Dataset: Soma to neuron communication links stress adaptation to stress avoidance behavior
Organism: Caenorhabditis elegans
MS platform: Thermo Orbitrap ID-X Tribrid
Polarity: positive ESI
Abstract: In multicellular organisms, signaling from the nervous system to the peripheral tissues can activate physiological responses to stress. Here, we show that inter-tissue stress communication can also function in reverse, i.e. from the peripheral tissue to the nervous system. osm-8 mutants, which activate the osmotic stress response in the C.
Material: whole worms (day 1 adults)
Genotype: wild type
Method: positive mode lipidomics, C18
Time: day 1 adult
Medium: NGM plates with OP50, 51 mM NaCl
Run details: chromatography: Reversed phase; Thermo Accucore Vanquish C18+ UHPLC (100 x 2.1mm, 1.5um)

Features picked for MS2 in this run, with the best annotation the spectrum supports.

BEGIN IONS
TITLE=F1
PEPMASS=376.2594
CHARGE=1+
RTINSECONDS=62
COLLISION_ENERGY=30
376.2593 100 C21H34N3O3+ precursor
302.1858 4 C17H24N3O2+ loss of C4H10O
293.1857 4 C16H25N2O3+ loss of C5H9N
292.2022 1 C16H26N3O2+ loss of C5H8O
358.2488 1 C21H32N3O2+ loss of H2O
57.0696 1 C4H9+
209.1293 1
88.1118 1 C5H14N+
END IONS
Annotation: Composition C21H34N3O3+; not identified further. Class: Benzene and substituted derivatives. Estimated probability 0.93.

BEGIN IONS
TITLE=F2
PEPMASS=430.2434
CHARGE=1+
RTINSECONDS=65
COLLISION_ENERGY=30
216.1229 100 C10H18NO4+
430.2435 25 C21H36NO8+ precursor
123.1167 22 C9H15+
159.0650 8 C7H11O4+
176.0916 5 C7H14NO4+
242.1386 5 C12H20NO4+
115.0388 4 C5H7O3+
END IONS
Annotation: Composition C21H36NO8+; not identified further. Class: Carboxylic acids and derivatives. Estimated probability 0.99.

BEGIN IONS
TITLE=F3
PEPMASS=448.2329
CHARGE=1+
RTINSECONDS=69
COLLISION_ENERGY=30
113.0596 100 C6H9O2+
133.0647 6 C9H9O+
55.0177 6 C3H3O+
END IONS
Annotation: Tentative composition C24H34NO7+. Estimated probability 0.68.

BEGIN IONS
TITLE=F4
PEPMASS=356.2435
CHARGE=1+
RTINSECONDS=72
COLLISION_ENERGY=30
85.0283 100 C4H5O2+
157.0495 23 C7H9O4+
195.1743 17 C13H23O+
60.0807 16 C3H10N+
177.1637 14 C13H21+
297.2052 8 C17H29O4+ loss of C2H5NO
144.1024 5 C7H14NO2+
121.1009 5 C9H13+
97.0648 5 C6H9O+
END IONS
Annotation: Composition C19H34NO5+; not identified further. Class: Fatty Acyls. Estimated probability 1.00.

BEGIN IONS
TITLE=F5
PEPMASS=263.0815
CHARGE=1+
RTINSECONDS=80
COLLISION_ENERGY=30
263.0814 100 C16H11N2O2+ precursor
213.0654 75 C12H9N2O2+ loss of C4H2
185.0717 60
104.9923 18
195.0557 16 C12H7N2O+ loss of C4H4O
132.1380 14
167.0601 14 C11H7N2+ loss of C5H4O2
57.0330 11
END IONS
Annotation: Ion C16H11N2O2+, likely [M+H]+ of C16H10N2O2; structure open. Estimated probability 0.97.
Chance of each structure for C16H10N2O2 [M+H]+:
  furan-2-yl(9H-pyrido[3,4-b]indol-1-yl)methanone, O=C(c1ccco1)c1nccc2c1[nH]c1ccccc12 0.49
  furan-2-yl(pyrrolo[1,2-a]quinoxalin-4-yl)methanone, O=C(c1ccco1)c1nc2ccccc2n2cccc12 0.04
  none of these 0.47

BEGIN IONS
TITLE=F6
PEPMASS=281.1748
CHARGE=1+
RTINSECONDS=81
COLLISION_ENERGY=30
135.0806 100 C9H11O+
133.0645 62 C9H9O+
104.9922 58
69.0333 44 C4H5O+
107.0857 40 C8H11+
263.2010 28
83.0492 26 C5H7O+
111.0440 20 C6H7O2+
135.1176 20 C10H15+
57.0334 19 C3H5O+
137.0961 18 C9H13O+
164.1065 18
END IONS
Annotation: Composition C16H25O4+; not identified further. Estimated probability 0.96.

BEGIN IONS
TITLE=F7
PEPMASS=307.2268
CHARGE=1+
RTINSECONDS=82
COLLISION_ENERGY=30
219.1377 100 C14H19O2+ loss of C5H12O
289.2160 70 C19H29O2+ loss of H2O
109.1014 9 C8H13+
59.0493 7 C3H7O+
121.1012 6 C9H13+
123.0795 6 C8H11O+
135.1178 6
125.0957 6 C8H13O+
149.1327 6 C11H17+
307.2274 5 C19H31O3+ precursor
201.1657 5
175.8059 5
END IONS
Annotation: Ion C19H31O3+, likely [M+H]+ of C19H30O3; structure open. Estimated probability 0.85.

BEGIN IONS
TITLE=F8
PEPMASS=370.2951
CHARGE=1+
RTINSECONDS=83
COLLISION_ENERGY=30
370.2952 100 C21H40NO4+ precursor
85.0282 75 C4H5O2+
88.1118 17 C5H14N+
311.2219 10 C18H31O4+ loss of C3H9N
99.0439 8 C5H7O2+
60.0806 8 C3H10N+
157.0505 7
109.1011 6 C8H13+
107.1153 5
END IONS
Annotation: acylcarnitine; CAR 14:1; C21H39NO4; [M+H]+.

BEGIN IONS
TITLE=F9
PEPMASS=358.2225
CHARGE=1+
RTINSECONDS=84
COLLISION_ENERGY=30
85.0283 100 C4H5O2+
88.1121 40 C5H14N+
299.2220 32 C17H31O4+ loss of CHNO2
144.1021 29 C7H14NO2+
123.1165 24 C9H15+
60.0806 14 C3H10N+
109.1016 12 C8H13+
56.9162 12
177.0922 11
74.0961 11 C4H12N+
END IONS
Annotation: Composition C18H32NO6+; not identified further. Class: Fatty Acyls. Estimated probability 0.98.

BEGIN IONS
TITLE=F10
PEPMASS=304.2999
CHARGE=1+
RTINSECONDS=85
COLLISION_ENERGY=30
304.3000 100 C21H38N+ precursor
91.0538 12 C7H7+
212.2377 11 C14H30N+ loss of C7H8
264.1453 3
98.1375 3
END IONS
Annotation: Composition C21H38N+; not identified further. Estimated probability 1.00.

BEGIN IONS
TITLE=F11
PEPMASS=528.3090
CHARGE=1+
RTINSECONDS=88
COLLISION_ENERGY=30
184.0732 100 C5H15NO4P+
104.1068 40 C5H14NO+
102.0913 25 C5H12NO+
119.0854 19 C9H11+
528.3087 10 C27H47NO7P+ precursor
123.1172 7 C9H15+
88.1119 5 C5H14N+
86.0962 5 C5H12N+
283.8635 4
323.3694 4
END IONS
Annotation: Fragments are those of a lysophosphatidylcholine. Mass fits LPC 19:5, C27H46NO7P, as [M+H]+.

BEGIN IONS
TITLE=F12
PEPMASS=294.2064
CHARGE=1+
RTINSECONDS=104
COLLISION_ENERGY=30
221.1172 100 C13H17O3+ loss of C4H11N
203.1069 42
57.0700 25 C4H9+
161.0959 20 C11H13O+
223.0910 14
152.9378 13
131.8890 12
END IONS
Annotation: Composition C17H28NO3+; not identified further. Estimated probability 1.00.
